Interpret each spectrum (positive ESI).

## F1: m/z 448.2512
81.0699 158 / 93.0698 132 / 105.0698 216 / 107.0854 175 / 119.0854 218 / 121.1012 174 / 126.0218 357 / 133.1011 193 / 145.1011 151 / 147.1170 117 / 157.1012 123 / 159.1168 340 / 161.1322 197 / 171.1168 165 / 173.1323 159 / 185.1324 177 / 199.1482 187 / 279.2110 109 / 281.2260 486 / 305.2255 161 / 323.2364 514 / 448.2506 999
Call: The ion is C25H38NO4S+. Likely class: Steroids and steroid derivatives. RT 4.7 min.
Peak formulas, by exact mass: 81.0699 = C6H9+; 93.0698 = C7H9+; 105.0698 = C8H9+; 107.0854 = C8H11+; 119.0854 = C9H11+; 121.1012 = C9H13+; 126.0218 = C2H8NO3S+; 133.1011 = C10H13+; 145.1011 = C11H13+; 147.1170 = C11H15+; 157.1012 = C12H13+; 159.1168 = C12H15+; 161.1322 = C12H17+; 171.1168 = C13H15+; 173.1323 = C13H17+; 185.1324 = C14H17+; 199.1482 = C15H19+; 279.2110 = C21H27+; 281.2260 = C21H29+; 305.2255 = C23H29+; 323.2364 = C23H31O+; 448.2506 = precursor

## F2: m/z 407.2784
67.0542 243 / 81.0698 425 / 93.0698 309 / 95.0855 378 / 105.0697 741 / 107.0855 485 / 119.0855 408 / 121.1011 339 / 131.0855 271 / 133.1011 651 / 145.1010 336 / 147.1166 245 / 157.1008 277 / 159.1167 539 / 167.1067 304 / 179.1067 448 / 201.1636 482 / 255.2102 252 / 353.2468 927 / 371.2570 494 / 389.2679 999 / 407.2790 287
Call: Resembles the [M+H-H2O]+ spectrum of Deoxycholic acid (CC(CCC(=O)O)C1CCC2C3CCC4CC(O)CCC4(C)C3CC(O)C12C, m/z 375.2894); the precursor differs by +O2. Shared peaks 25, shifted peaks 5. Ion formula C24H39O5+. The formula is firmer than the structure. RT 5.2 min.
Peak formulas, by exact mass: 67.0542 = C5H7+; 81.0698 = C6H9+; 93.0698 = C7H9+; 95.0855 = C7H11+; 105.0697 = C8H9+; 107.0855 = C8H11+; 119.0855 = C9H11+; 121.1011 = C9H13+; 131.0855 = C10H11+; 133.1011 = C10H13+; 145.1010 = C11H13+; 147.1166 = C11H15+; 157.1008 = C12H13+; 159.1167 = C12H15+; 167.1067 = C10H15O2+; 179.1067 = C11H15O2+; 201.1636 = C15H21+; 353.2468 = C24H33O2+ (3 H2O lost); 371.2570 = C24H35O3+ (2 H2O lost); 389.2679 = C24H37O4+ (H2O lost); 407.2790 = precursor

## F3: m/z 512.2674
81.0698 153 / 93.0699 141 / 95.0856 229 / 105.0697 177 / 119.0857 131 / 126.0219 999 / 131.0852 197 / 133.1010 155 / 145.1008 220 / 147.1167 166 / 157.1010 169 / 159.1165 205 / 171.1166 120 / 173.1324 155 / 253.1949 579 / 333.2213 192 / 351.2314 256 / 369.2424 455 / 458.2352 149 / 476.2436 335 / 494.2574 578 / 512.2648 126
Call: The ion is C26H42NO7S+. RT 4.8 min.
Peak formulas, by exact mass: 81.0698 = C6H9+; 93.0699 = C7H9+; 95.0856 = C7H11+; 105.0697 = C8H9+; 119.0857 = C9H11+; 126.0219 = C2H8NO3S+; 131.0852 = C10H11+; 133.1010 = C10H13+; 145.1008 = C11H13+; 147.1167 = C11H15+; 157.1010 = C12H13+; 159.1165 = C12H15+; 171.1166 = C13H15+; 173.1324 = C13H17+; 253.1949 = C19H25+; 333.2213 = C24H29O+; 351.2314 = C24H31O2+; 369.2424 = C24H33O3+; 458.2352 = C26H36NO4S+ (3 H2O lost); 494.2574 = C26H40NO6S+ (H2O lost); 512.2648 = precursor

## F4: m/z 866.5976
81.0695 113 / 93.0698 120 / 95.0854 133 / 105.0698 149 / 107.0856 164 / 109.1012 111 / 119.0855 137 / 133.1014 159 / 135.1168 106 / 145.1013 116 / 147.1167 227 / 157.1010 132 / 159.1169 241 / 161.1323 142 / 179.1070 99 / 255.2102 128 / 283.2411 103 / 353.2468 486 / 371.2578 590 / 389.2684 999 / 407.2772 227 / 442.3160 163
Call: The ion is C48H84NO12+. This ion alone may not settle the call. RT 5.1 min.
Peak formulas, by exact mass: 81.0695 = C6H9+; 93.0698 = C7H9+; 95.0854 = C7H11+; 105.0698 = C8H9+; 107.0856 = C8H11+; 109.1012 = C8H13+; 119.0855 = C9H11+; 133.1014 = C10H13+; 135.1168 = C10H15+; 145.1013 = C11H13+; 147.1167 = C11H15+; 157.1010 = C12H13+; 159.1169 = C12H15+; 161.1323 = C12H17+; 179.1070 = C11H15O2+; 255.2102 = C19H27+; 283.2411 = C21H31+; 353.2468 = C24H33O2+; 371.2578 = C24H35O3+; 389.2684 = C24H37O4+; 407.2772 = C24H39O5+; 442.3160 = C24H44NO6+

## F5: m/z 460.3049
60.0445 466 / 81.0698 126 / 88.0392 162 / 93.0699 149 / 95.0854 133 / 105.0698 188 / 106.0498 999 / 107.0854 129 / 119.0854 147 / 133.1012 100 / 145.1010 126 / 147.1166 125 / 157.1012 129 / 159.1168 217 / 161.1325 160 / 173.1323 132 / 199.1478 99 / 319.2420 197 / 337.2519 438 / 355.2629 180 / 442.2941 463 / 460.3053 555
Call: The ion is C27H42NO5+. RT 5.1 min.
Peak formulas, by exact mass: 60.0445 = C2H6NO+; 81.0698 = C6H9+; 88.0392 = C3H6NO2+; 93.0699 = C7H9+; 95.0854 = C7H11+; 105.0698 = C8H9+; 106.0498 = C3H8NO3+; 107.0854 = C8H11+; 119.0854 = C9H11+; 133.1012 = C10H13+; 145.1010 = C11H13+; 147.1166 = C11H15+; 157.1012 = C12H13+; 159.1168 = C12H15+; 161.1325 = C12H17+; 173.1323 = C13H17+; 199.1478 = C15H19+; 319.2420 = C24H31+; 337.2519 = C24H33O+; 355.2629 = C24H35O2+; 442.2941 = C27H40NO4+ (H2O lost); 460.3053 = precursor

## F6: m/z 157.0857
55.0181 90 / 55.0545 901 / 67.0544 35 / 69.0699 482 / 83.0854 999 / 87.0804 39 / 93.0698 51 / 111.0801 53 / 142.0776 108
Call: The ion is C8H13O3+. RT 5.3 min.
Peak formulas, by exact mass: 55.0181 = C3H3O+; 55.0545 = C4H7+; 69.0699 = C5H9+ (C3H4O3 lost); 83.0854 = C6H11+ (C2H2O3 lost); 93.0698 = C7H9+ (CH2O2 + H2O lost); 111.0801 = C7H11O+ (CH2O2 lost)

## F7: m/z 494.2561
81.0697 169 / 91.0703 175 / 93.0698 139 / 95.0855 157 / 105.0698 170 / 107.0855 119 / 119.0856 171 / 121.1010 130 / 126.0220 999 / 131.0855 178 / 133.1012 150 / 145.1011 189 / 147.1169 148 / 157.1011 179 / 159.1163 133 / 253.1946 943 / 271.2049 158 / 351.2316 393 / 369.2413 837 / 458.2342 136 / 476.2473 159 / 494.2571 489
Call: The ion is C26H40NO6S+. RT 4.8 min.
Candidates for C26H41NO7S [M+H-H2O]+, with the chance of each: CC(C(=O)CC(=O)NCCS(=O)(=O)O)C1CCC2C3C(O)CC4CC(=O)CCC4(C)C3CCC12C (in silico) 0.12; none of these 0.88
Peak formulas, by exact mass: 81.0697 = C6H9+; 93.0698 = C7H9+; 95.0855 = C7H11+; 105.0698 = C8H9+; 107.0855 = C8H11+; 119.0856 = C9H11+; 121.1010 = C9H13+; 126.0220 = C2H8NO3S+; 131.0855 = C10H11+; 133.1012 = C10H13+; 145.1011 = C11H13+; 147.1169 = C11H15+; 157.1011 = C12H13+; 159.1163 = C12H15+; 253.1946 = C19H25+; 271.2049 = C19H27O+; 351.2316 = C24H31O2+; 369.2413 = C24H33O3+; 458.2342 = C26H36NO4S+ (2 H2O lost); 476.2473 = C26H38NO5S+ (H2O lost); 494.2571 = precursor

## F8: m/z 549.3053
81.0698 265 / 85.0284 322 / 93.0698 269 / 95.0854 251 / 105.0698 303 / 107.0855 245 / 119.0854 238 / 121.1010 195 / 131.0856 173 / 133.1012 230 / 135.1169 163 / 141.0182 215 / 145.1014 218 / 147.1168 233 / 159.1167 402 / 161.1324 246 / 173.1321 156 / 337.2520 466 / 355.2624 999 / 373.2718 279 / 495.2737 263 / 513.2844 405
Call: The ion is C30H45O9+. Likely class: Steroids and steroid derivatives. RT 5.2 min.
Peak formulas, by exact mass: 81.0698 = C6H9+; 85.0284 = C4H5O2+; 93.0698 = C7H9+; 95.0854 = C7H11+; 105.0698 = C8H9+; 107.0855 = C8H11+; 119.0854 = C9H11+; 121.1010 = C9H13+; 131.0856 = C10H11+; 133.1012 = C10H13+; 135.1169 = C10H15+; 141.0182 = C6H5O4+; 145.1014 = C11H13+; 147.1168 = C11H15+; 159.1167 = C12H15+; 161.1324 = C12H17+; 173.1321 = C13H17+; 337.2520 = C24H33O+; 355.2624 = C24H35O2+; 495.2737 = C30H39O6+ (3 H2O lost); 513.2844 = C30H41O7+ (2 H2O lost)

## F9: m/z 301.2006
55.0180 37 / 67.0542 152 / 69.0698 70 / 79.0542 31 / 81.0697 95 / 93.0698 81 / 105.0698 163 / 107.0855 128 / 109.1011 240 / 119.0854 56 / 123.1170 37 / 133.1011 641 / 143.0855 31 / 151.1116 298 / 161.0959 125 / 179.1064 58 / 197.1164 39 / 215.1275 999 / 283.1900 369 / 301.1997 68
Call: Likely formula C16H28O5 ([M+H]+, ion C16H29O5+). RT 5.2 min.
Peak formulas, by exact mass: 67.0542 = C5H7+; 69.0698 = C5H9+; 81.0697 = C6H9+; 93.0698 = C7H9+; 105.0698 = C8H9+; 107.0855 = C8H11+; 109.1011 = C8H13+; 119.0854 = C9H11+; 133.1011 = C10H13+; 151.1116 = C10H15O+; 161.0959 = C11H13O+; 215.1275 = C11H19O4+ (C5H10O lost); 283.1900 = C16H27O4+ (H2O lost); 301.1997 = precursor

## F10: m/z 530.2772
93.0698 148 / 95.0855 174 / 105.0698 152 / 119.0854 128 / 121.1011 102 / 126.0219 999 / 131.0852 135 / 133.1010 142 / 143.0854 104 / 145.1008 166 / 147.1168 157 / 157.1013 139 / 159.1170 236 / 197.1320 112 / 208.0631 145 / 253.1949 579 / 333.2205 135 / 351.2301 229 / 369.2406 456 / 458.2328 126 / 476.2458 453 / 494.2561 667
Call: Likely formula C26H43NO8S ([M+H]+, ion C26H44NO8S+). Likely class: Steroids and steroid derivatives. RT 4.8 min.
Candidates for C26H43NO8S [M+H]+, with the chance of each: CC(C=CC(=O)NCCS(=O)(=O)O)C1CCC2C3C(O)C(O)C4CC(O)CCC4(C)C3CC(O)C12C 0.10; none of these 0.90
Peak formulas, by exact mass: 93.0698 = C7H9+; 95.0855 = C7H11+; 105.0698 = C8H9+; 119.0854 = C9H11+; 121.1011 = C9H13+; 126.0219 = C2H8NO3S+; 131.0852 = C10H11+; 133.1010 = C10H13+; 143.0854 = C11H11+; 145.1008 = C11H13+; 147.1168 = C11H15+; 157.1013 = C12H13+; 159.1170 = C12H15+; 197.1320 = C15H17+; 208.0631 = C7H14NO4S+; 253.1949 = C19H25+; 333.2205 = C24H29O+; 369.2406 = C24H33O3+; 458.2328 = C23H38O7S+•; 476.2458 = C26H38NO5S+ (3 H2O lost); 494.2561 = C26H40NO6S+ (2 H2O lost)

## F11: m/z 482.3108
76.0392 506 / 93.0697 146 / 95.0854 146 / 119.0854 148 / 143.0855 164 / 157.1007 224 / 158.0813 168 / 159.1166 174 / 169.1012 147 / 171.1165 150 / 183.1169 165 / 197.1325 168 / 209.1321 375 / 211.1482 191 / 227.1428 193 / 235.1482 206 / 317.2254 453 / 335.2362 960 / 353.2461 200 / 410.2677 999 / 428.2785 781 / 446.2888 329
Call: Level 3: related to the [M+H]+ ion of glycocholic acid, CC(CCC(=O)NCC(=O)O)C1CCC2C3C(O)CC4CC(O)CCC4(C)C3CC(O)C12C, with +O (+15.9949 Da). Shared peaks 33, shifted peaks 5. Formula C26H43NO7, [M+H]+. Treat the relationship as a lead only. RT 4.7 min.
Peak formulas, by exact mass: 76.0392 = C2H6NO2+; 93.0697 = C7H9+; 95.0854 = C7H11+; 119.0854 = C9H11+; 143.0855 = C11H11+; 157.1007 = C12H13+; 158.0813 = C7H12NO3+; 159.1166 = C12H15+; 169.1012 = C13H13+; 171.1165 = C13H15+; 183.1169 = C14H15+; 197.1325 = C15H17+; 209.1321 = C16H17+; 211.1482 = C16H19+; 227.1428 = C16H19O+; 335.2362 = C24H31O+; 353.2461 = C24H33O2+; 428.2785 = C26H38NO4+ (3 H2O lost); 446.2888 = C26H40NO5+ (2 H2O lost)

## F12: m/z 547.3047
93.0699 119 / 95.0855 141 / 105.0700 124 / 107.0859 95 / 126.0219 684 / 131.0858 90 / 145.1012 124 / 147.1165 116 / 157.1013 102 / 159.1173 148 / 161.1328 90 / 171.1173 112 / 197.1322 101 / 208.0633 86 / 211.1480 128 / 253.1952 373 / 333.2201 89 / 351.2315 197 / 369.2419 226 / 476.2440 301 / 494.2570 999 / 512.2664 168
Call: Likely formula C26H43NO8S ([M+NH4]+, ion C26H47N2O8S+). Likely class: Steroids and steroid derivatives. RT 4.8 min.
Peak formulas, by exact mass: 93.0699 = C7H9+; 95.0855 = C7H11+; 105.0700 = C8H9+; 107.0859 = C8H11+; 126.0219 = C2H8NO3S+; 131.0858 = C10H11+; 145.1012 = C11H13+; 147.1165 = C11H15+; 157.1013 = C12H13+; 159.1173 = C12H15+; 161.1328 = C12H17+; 171.1173 = C13H15+; 197.1322 = C15H17+; 208.0633 = C7H14NO4S+; 211.1480 = C16H19+; 253.1952 = C19H25+; 476.2440 = C23H40O8S+•; 494.2570 = C26H40NO6S+ (2 H2O + NH3 lost); 512.2664 = C26H42NO7S+ (H2O + NH3 lost)

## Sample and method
Source: Mus musculus
Instrument: Q Exactive
Study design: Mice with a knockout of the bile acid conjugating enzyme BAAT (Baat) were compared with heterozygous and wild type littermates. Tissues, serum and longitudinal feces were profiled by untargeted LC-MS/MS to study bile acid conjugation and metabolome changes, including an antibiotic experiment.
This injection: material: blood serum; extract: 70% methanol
Project: BAAT knockout mouse metabolome
MassIVE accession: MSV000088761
